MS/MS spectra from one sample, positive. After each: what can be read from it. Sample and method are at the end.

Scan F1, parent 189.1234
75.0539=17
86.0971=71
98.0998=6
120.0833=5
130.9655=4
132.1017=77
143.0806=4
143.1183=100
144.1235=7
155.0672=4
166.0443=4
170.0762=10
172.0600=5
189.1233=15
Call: Ion C8H17N2O3+, likely [M+H]+ of C8H16N2O3; structure open. Likely class: Carboxylic acids and derivatives. RT 35 s.
Ranked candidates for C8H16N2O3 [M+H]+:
Gly-Ile, CCC(C)C(NC(=O)CN)C(=O)O 17%
something else 83%
Peak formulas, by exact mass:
86.0971 = C5H12N+ (loss of C3H5NO3)
132.1017 = C6H14NO2+ (loss of C2H3NO)
143.0806 = C6H11N2O2+ (loss of C2H6O)
143.1183 = C7H15N2O+ (loss of CH2O2)
189.1233 = C8H17N2O3+ (precursor)

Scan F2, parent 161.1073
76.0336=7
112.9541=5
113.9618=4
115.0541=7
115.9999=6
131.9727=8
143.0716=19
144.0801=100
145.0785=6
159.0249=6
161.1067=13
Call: Ion C10H13N2+, likely [M+H]+ of C10H12N2; structure open. Likely class: Indoles and derivatives. RT 71 s.
Ranked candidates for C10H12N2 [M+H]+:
Tryptamine, NCCc1c[nH]c2ccccc12 20%
something else 80%
Peak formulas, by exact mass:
115.0541 = C9H7+ (loss of CH6N2)
143.0716 = C10H9N+•
144.0801 = C10H10N+ (loss of NH3)
161.1067 = C10H13N2+ (precursor)

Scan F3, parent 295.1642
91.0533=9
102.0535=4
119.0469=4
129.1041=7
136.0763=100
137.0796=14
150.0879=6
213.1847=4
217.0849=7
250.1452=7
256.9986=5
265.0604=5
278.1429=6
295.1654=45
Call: Level 3: C15H22N2O4 | [M+H]+ | H-Tyr-Leu-OH or isomer | CC(C)CC(NC(=O)C(N)Cc1ccc(O)cc1)C(=O)O The spectrum does not separate it from H-Tyr-Ile-OH (CCC(C)C(NC(=O)C(N)Cc1ccc(O)cc1)C(=O)O). (Carboxylic acids and derivatives). RT 117 s.
Peak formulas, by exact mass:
91.0533 = C7H7+
136.0763 = C8H10NO+ (loss of C7H13NO3)
295.1654 = C15H23N2O4+ (precursor)

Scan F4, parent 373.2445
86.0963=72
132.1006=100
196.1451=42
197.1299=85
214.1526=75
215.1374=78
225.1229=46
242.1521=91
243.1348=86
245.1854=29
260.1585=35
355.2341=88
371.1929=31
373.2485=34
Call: Ion C17H33N4O5+, likely [M+H]+ of C17H32N4O5; structure open. RT 149 s.
Peak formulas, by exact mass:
86.0963 = C5H12N+
132.1006 = C6H14NO2+
215.1374 = C10H19N2O3+ (loss of C7H14N2O2)
225.1229 = C11H17N2O3+ (loss of C6H16N2O2)
242.1521 = C16H20NO+ (loss of CH13N3O4)
243.1348 = C11H19N2O4+ (loss of C6H14N2O)
245.1854 = C12H25N2O3+ (loss of C5H8N2O2)
260.1585 = C11H22N3O4+ (loss of C6H11NO)
355.2341 = C17H31N4O4+ (loss of H2O)

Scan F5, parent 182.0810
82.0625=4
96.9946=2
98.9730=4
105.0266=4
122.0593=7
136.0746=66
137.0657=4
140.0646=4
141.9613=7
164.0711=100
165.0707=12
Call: Ion C9H12NO3+, likely [M+H]+ of C9H11NO3; structure open. RT 153 s.
Peak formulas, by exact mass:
122.0593 = C7H8NO+ (loss of C2H4O2)
136.0746 = C8H10NO+ (loss of CH2O2)
164.0711 = C9H10NO2+ (loss of H2O)

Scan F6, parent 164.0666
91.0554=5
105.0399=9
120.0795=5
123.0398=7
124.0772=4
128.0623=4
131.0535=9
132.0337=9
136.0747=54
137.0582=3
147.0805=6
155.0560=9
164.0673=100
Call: Unassigned. RT 157 s.

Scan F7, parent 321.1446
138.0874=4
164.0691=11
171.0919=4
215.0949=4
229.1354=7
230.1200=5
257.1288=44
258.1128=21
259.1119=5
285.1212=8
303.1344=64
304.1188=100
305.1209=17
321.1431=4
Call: Ion formula C16H21N2O5+; adduct and structure open. RT 162 s.
Peak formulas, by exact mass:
164.0691 = C9H10NO2+ (loss of C7H11NO3)
257.1288 = C15H17N2O2+ (loss of CH2O2 + H2O)
258.1128 = C15H16NO3+ (loss of CH5NO2)
285.1212 = C16H17N2O3+ (loss of 2 H2O)
303.1344 = C16H19N2O4+ (loss of H2O)
304.1188 = C16H18NO5+ (loss of NH3)
321.1431 = C16H21N2O5+ (precursor)

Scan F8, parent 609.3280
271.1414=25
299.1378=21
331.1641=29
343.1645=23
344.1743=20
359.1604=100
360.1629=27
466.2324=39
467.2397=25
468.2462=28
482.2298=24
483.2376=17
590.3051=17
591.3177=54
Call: Ion C33H45N4O7+, likely [M+H]+ of C33H44N4O7; structure open. Likely class: Tetrapyrroles and derivatives. RT 167 s.
Peak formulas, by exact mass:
299.1378 = C17H19N2O3+
331.1641 = C18H23N2O4+
343.1645 = C19H23N2O4+
344.1743 = C22H22N3O+
359.1604 = C19H23N2O5+
466.2324 = C26H32N3O5+ (loss of C7H13NO2)
467.2397 = C28H35O6+ (loss of C5H10N4O)
468.2462 = C26H34N3O5+ (loss of C7H11NO2)
483.2376 = C28H35O7+ (loss of C5H10N4)
590.3051 = C33H42N4O6+•
591.3177 = C33H43N4O6+ (loss of H2O)

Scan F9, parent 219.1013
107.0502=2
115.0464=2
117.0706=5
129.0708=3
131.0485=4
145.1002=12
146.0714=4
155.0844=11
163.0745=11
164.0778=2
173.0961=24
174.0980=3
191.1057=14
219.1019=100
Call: Ion formula C13H15O3+; adduct and structure open. Likely class: Phenylpropanoic acids. RT 174 s.
Peak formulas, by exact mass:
117.0706 = C9H9+ (loss of C4H6O3)
131.0485 = C9H7O+ (loss of C4H8O2)
145.1002 = C11H13+ (loss of C2H2O3)
146.0714 = C10H10O+•
155.0844 = C12H11+ (loss of CH2O2 + H2O)
163.0745 = C10H11O2+ (loss of C3H4O)
173.0961 = C12H13O+ (loss of CH2O2)
191.1057 = C12H15O2+ (loss of CO)
219.1019 = C13H15O3+ (precursor)

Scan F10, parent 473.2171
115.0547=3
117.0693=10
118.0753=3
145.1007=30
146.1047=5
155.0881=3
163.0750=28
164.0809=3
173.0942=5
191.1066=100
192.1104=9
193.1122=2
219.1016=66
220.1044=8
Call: Ion formula C26H33O8+; adduct and structure open. Likely class: Phenylpropanoic acids. RT 174 s.
Peak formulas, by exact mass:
117.0693 = C9H9+
145.1007 = C11H13+
163.0750 = C10H11O2+
191.1066 = C12H15O2+
219.1016 = C13H15O3+

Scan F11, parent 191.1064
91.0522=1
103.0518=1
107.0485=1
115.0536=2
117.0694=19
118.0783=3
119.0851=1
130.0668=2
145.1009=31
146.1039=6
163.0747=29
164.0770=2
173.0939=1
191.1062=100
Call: Ion formula C12H15O2+; adduct and structure open. Possibly formed in the source. May be an in-source fragment of F10. RT 174 s.
Peak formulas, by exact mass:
115.0536 = C9H7+ (loss of C3H8O2)
117.0694 = C9H9+ (loss of C3H6O2)
119.0851 = C9H11+ (loss of C3H4O2)
145.1009 = C11H13+ (loss of CH2O2)
163.0747 = C10H11O2+ (loss of C2H4)
191.1062 = C12H15O2+ (precursor)

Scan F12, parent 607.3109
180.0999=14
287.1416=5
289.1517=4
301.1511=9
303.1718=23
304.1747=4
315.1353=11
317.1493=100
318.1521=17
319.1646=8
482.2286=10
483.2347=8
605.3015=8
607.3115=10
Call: Ion C33H43N4O7+, likely [M+H]+ of C33H42N4O7; structure open. Likely class: Tetrapyrroles and derivatives. RT 178 s.
Ranked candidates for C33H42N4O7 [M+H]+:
C=CC1=C(C)C(Cc2[nH]c(Cc3[nH]c(C=C4NC(=O)C(C)C4CC)c(C)c3CCC(=O)O)c(CC(O)C(=O)O)c2C)NC1=O 8%
C=CC1=C(C)C(Cc2[nH]c(Cc3[nH]c(C=C4NC(=O)C(C)C4CCO)c(C)c3CCC(=O)O)c(CCC(=O)O)c2C)NC1=O 4%
C=CC1=C(C)C(Cc2[nH]c(Cc3[nH]c(C=C4NC(=O)C(C)C4C(C)O)c(C)c3CCC(=O)O)c(CCC(=O)O)c2C)NC1=O 4%
CC=C1C(=O)NC(Cc2[nH]c(Cc3[nH]c(C=C4NC(=O)C(C)C4CC)c(C)c3CCC(=O)O)c(CCC(=O)O)c2C)C1=CO 3%
something else 81%
Peak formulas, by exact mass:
180.0999 = C8H12N4O+•
287.1416 = C21H19O+
317.1493 = C17H21N2O4+
319.1646 = C17H23N2O4+
483.2347 = C28H35O7+ (loss of C5H8N4)
607.3115 = C33H43N4O7+ (precursor)

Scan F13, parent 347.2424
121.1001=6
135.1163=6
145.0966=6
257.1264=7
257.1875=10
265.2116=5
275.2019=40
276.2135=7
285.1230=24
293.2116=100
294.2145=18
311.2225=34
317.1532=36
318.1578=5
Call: Ion C18H35O6+, likely [M+H]+ of C18H34O6; structure open. Likely class: Fatty Acyls. RT 183 s.
Ranked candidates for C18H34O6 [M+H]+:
Phloionic acid, O=C(O)CCCCCCCC(O)C(O)CCCCCCCC(=O)O 43%
something else 57%
Peak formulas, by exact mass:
121.1001 = C9H13+
135.1163 = C10H15+
257.1875 = C18H25O+ (loss of H10O5)
293.2116 = C18H29O3+ (loss of 3 H2O)
311.2225 = C18H31O4+ (loss of 2 H2O)

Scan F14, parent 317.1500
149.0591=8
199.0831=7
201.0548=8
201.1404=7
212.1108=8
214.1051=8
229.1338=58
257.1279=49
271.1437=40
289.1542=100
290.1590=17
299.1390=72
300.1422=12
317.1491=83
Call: Ion formula C17H21N2O4+; adduct and structure open. Likely class: Tetrapyrroles and derivatives. RT 184 s.
Peak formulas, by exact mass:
149.0591 = C9H9O2+ (loss of C8H12N2O2)
201.0548 = C12H9O3+ (loss of C5H12N2O)
229.1338 = C14H17N2O+ (loss of C3H4O3)
257.1279 = C15H17N2O2+ (loss of C2H4O2)
271.1437 = C16H19N2O2+ (loss of CH2O2)
289.1542 = C16H21N2O3+ (loss of CO)
299.1390 = C17H19N2O3+ (loss of H2O)
317.1491 = C17H21N2O4+ (precursor)

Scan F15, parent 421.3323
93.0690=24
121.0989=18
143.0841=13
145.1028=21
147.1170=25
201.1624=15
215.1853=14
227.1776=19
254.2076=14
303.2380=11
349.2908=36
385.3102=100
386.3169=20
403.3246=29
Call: Ion formula C26H45O4+; adduct and structure open. Likely class: Steroids and steroid derivatives. RT 205 s.
Ranked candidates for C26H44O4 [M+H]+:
Obeticholic acid, CCC1C(O)C2C3CCC(C(C)CCC(=O)O)C3(C)CCC2C2(C)CCC(O)CC12 16%
CCOC(=O)CCC(C)C1CCC2C3CCC4CC(O)CCC4(C)C3CC(O)C12C 5%
COC(=O)CCC(C)C1CCC2C3C(C)CC4CC(O)CCC4(C)C3CC(O)C12C 4%
something else 75%
Peak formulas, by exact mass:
93.0690 = C7H9+
143.0841 = C11H11+
147.1170 = C11H15+
201.1624 = C15H21+
227.1776 = C17H23+ (loss of C9H22O4)
385.3102 = C26H41O2+ (loss of 2 H2O)
386.3169 = C26H42O2+•

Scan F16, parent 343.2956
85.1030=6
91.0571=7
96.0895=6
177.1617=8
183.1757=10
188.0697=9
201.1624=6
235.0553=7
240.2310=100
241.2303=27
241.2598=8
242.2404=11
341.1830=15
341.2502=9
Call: Ion formula C19H39N2O3+; adduct and structure open. Likely class: Carboxylic acids and derivatives. RT 209 s.
Peak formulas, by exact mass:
240.2310 = C15H30NO+ (loss of C4H9NO2)

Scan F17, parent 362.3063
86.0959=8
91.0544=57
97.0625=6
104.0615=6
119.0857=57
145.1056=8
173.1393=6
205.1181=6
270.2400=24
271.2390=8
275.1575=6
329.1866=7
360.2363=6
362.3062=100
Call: Ion formula C23H40NO2+; adduct and structure open. RT 210 s.
Peak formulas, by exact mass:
86.0959 = C5H12N+
91.0544 = C7H7+
104.0615 = C8H8+•
119.0857 = C9H11+
270.2400 = C16H32NO2+ (loss of C7H8)
362.3062 = C23H40NO2+ (precursor)

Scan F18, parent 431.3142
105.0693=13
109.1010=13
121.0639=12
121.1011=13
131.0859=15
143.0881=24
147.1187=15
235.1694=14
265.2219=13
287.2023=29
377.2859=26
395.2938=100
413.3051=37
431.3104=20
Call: Ion formula C27H43O4+; adduct and structure open. RT 236 s.
Peak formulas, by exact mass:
105.0693 = C8H9+
109.1010 = C8H13+
121.0639 = C8H9O+
121.1011 = C9H13+
131.0859 = C10H11+
235.1694 = C15H23O2+ (loss of C12H20O2)
395.2938 = C27H39O2+ (loss of 2 H2O)
413.3051 = C27H41O3+ (loss of H2O)
431.3104 = C27H43O4+ (precursor)

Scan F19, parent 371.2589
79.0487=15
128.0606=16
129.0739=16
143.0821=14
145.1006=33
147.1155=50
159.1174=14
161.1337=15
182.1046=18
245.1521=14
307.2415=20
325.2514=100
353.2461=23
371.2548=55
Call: Ion formula C24H35O3+; adduct and structure open. Likely class: Steroids and steroid derivatives. RT 237 s.
Peak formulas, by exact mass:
128.0606 = C10H8+•
145.1006 = C11H13+
147.1155 = C11H15+
159.1174 = C12H15+
245.1521 = C16H21O2+ (loss of C8H14O)
307.2415 = C23H31+ (loss of CH2O2 + H2O)
325.2514 = C23H33O+ (loss of CH2O2)
353.2461 = C24H33O2+ (loss of H2O)
371.2548 = C24H35O3+ (precursor)

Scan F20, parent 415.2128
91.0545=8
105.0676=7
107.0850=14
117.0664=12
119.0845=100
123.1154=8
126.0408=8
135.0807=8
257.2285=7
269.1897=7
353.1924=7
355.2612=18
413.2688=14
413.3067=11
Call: Ion formula C24H31O6+; adduct and structure open. RT 240 s.
Peak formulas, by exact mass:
91.0545 = C7H7+
107.0850 = C8H11+
119.0845 = C9H11+
123.1154 = C9H15+
135.0807 = C9H11O+
269.1897 = C19H25O+ (loss of C5H6O5)

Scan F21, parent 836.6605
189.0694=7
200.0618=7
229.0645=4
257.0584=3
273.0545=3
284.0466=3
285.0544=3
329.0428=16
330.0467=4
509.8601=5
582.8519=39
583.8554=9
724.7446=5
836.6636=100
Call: [M+H]+ of C20H8I4O5. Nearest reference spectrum Erythrosin b, Oc1c(I)cc2c(-c3ccccc3C(=O)O)c3cc(I)c(=O)c(I)c-3oc2c1I; the fit is partial, so an isomer is as likely. Ambiguous: O=C1OC2(c3ccccc31)c1cc(I)c(O)c(I)c1Oc1c2cc(I)c(O)c1I fits too. (Neoflavonoids). RT 269 s.

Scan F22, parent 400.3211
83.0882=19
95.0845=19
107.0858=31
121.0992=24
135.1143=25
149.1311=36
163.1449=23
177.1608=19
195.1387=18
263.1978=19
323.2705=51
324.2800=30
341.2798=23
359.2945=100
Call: Ion formula C26H42NO2+; adduct and structure open. Likely class: Steroids and steroid derivatives. RT 313 s.
Peak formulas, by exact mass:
95.0845 = C7H11+
107.0858 = C8H11+
149.1311 = C11H17+
195.1387 = C12H19O2+
323.2705 = C24H35+ (loss of C2H7NO2)
324.2800 = C24H36+•
359.2945 = C24H39O2+ (loss of C2H3N)

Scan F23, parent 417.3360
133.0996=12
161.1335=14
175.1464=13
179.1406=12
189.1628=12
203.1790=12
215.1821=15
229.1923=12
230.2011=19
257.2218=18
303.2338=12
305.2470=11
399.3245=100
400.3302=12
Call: Ion formula C27H45O3+; adduct and structure open. Likely class: Steroids and steroid derivatives. RT 316 s.
Peak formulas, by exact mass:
133.0996 = C10H13+
175.1464 = C13H19+
189.1628 = C14H21+
203.1790 = C15H23+
230.2011 = C17H26+•
305.2470 = C20H33O2+ (loss of C7H12O)
399.3245 = C27H43O2+ (loss of H2O)
